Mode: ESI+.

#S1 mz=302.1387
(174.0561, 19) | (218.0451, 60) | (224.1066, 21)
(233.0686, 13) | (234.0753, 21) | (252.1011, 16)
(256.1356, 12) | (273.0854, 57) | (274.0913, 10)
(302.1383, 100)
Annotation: Ion C17H20NO4+, likely [M+H]+ of C17H19NO4; structure open. Estimated probability 0.96. Retention time: 3.4 min.
Peak formulas, by exact mass: 174.0561: C10H8NO2+; 218.0451: C11H8NO4+ loss of C6H12; 224.1066: C15H14NO+ loss of C2H6O3; 233.0686: C12H11NO4+•; 302.1383: C17H20NO4+ (precursor)

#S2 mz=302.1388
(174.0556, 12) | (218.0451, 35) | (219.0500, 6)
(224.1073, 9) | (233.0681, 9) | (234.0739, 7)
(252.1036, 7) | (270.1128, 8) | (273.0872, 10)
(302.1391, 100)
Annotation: Ion C17H20NO4+, likely [M+H]+ of C17H19NO4; structure open. Estimated probability 0.98. Retention time: 3.3 min.
Peak formulas, by exact mass: 174.0556: C10H8NO2+; 218.0451: C11H8NO4+ loss of C6H12; 224.1073: C15H14NO+ loss of C2H6O3; 233.0681: C12H11NO4+•; 270.1128: C16H16NO3+ loss of CH4O; 302.1391: C17H20NO4+ (precursor)

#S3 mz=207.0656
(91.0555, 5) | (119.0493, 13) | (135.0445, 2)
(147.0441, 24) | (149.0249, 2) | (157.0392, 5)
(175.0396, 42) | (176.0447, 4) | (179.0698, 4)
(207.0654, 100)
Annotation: Ion formula C11H11O4+; adduct and structure open. Class: Cinnamic acids and derivatives. Estimated probability 1.00. Retention time: 2.9 min.
Peak formulas, by exact mass: 119.0493: C8H7O+ loss of C3H4O3; 135.0445: C8H7O2+ loss of C3H4O2; 147.0441: C9H7O2+ loss of C2H4O2; 175.0396: C10H7O3+ loss of CH4O; 179.0698: C10H11O3+ loss of CO; 207.0654: C11H11O4+ (precursor)

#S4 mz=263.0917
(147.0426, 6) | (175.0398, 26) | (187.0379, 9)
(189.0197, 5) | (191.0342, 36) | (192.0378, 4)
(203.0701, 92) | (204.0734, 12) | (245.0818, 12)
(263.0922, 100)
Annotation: Ion C14H15O5+, likely [M+H]+ of C14H14O5; structure open. Class: Coumarins and derivatives. Estimated probability 1.00. Retention time: 2.8 min.
Peak formulas, by exact mass: 175.0398: C10H7O3+ loss of C4H8O2; 191.0342: C10H7O4+ loss of C4H8O; 203.0701: C12H11O3+ loss of C2H4O2; 245.0818: C14H13O4+ loss of H2O; 263.0922: C14H15O5+ (precursor)
Structure candidates for C14H14O5 [M+H]+, most likely first: Khellactone, CC1(C)Oc2ccc3ccc(=O)oc3c2C(O)C1O, p=30%; CC1(C)Oc2c(ccc3ccc(=O)oc23)C(O)C1O, p=13%; CC1(C)Oc2cc3oc(=O)ccc3cc2C(O)C1O, p=6%; CC1(C)Oc2ccc3c(=O)ccoc3c2C(O)C1O, p=5%; something else, p=46%

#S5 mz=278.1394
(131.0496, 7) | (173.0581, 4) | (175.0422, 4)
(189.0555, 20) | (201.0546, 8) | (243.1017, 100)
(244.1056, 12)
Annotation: Ion C15H20NO4+, likely [M+NH4]+ of C15H16O4; structure open. Class: Coumarins and derivatives. Estimated probability 1.00. Retention time: 4.0 min.
Peak formulas, by exact mass: 131.0496: C9H7O+; 189.0555: C11H9O3+ loss of C4H11NO; 201.0546: C12H9O3+ loss of C3H11NO; 243.1017: C15H15O3+ loss of H2O + NH3

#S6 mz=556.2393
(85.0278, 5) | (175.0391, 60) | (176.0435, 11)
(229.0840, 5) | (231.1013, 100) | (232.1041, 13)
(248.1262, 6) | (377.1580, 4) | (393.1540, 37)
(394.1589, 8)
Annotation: Ion C26H38NO12+, likely [M+NH4]+ of C26H34O12; structure open. Class: Coumarins and derivatives. Estimated probability 0.94. Retention time: 3.0 min.
Peak formulas, by exact mass: 85.0278: C4H5O2+; 175.0391: C10H7O3+; 231.1013: C14H15O3+; 393.1540: C20H25O8+
Structure candidates for C26H34O12 [M+NH4]+, most likely first: CC(C)=CCc1c(OC2OC(COC3OC(C)C(O)C(O)C3O)C(O)C(O)C2O)ccc2ccc(=O)oc12 (in silico), p=15%; CC(C)=CCc1cc2ccc(=O)oc2cc1OC1OC(COC2OC(C)C(O)C(O)C2O)C(O)C(O)C1O (in silico), p=5%; something else, p=80%

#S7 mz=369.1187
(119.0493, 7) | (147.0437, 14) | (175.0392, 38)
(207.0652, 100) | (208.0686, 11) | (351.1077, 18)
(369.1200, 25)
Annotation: Ion formula C17H21O9+; adduct and structure open. Class: Cinnamic acids and derivatives. Estimated probability 1.00. Retention time: 2.9 min.
Peak formulas, by exact mass: 119.0493: C8H7O+; 147.0437: C9H7O2+; 175.0392: C10H7O3+; 207.0652: C11H11O4+; 351.1077: C17H19O8+ loss of H2O; 369.1200: C17H21O9+ (precursor)

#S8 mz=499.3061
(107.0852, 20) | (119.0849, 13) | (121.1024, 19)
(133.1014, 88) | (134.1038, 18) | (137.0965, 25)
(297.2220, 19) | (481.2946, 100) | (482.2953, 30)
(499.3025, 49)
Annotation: Ion formula C30H43O6+; adduct and structure open. Estimated probability 0.98. Retention time: 3.9 min.
Peak formulas, by exact mass: 107.0852: C8H11+; 119.0849: C9H11+; 133.1014: C10H13+; 137.0965: C9H13O+; 297.2220: C21H29O+; 481.2946: C30H41O5+ loss of H2O; 499.3025: C30H43O6+ (precursor)

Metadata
Organism: Citrus sinensis
Mass spectrometer: maXis 4G
Preparation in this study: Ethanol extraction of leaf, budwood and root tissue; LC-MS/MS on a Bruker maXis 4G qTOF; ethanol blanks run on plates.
Sample metadata: setting: orchard grove; extract: ethanol; disease rating: 4; material: Roots; genotype: rootstock Swingle; strain: Valencia scion; health: Sick
Data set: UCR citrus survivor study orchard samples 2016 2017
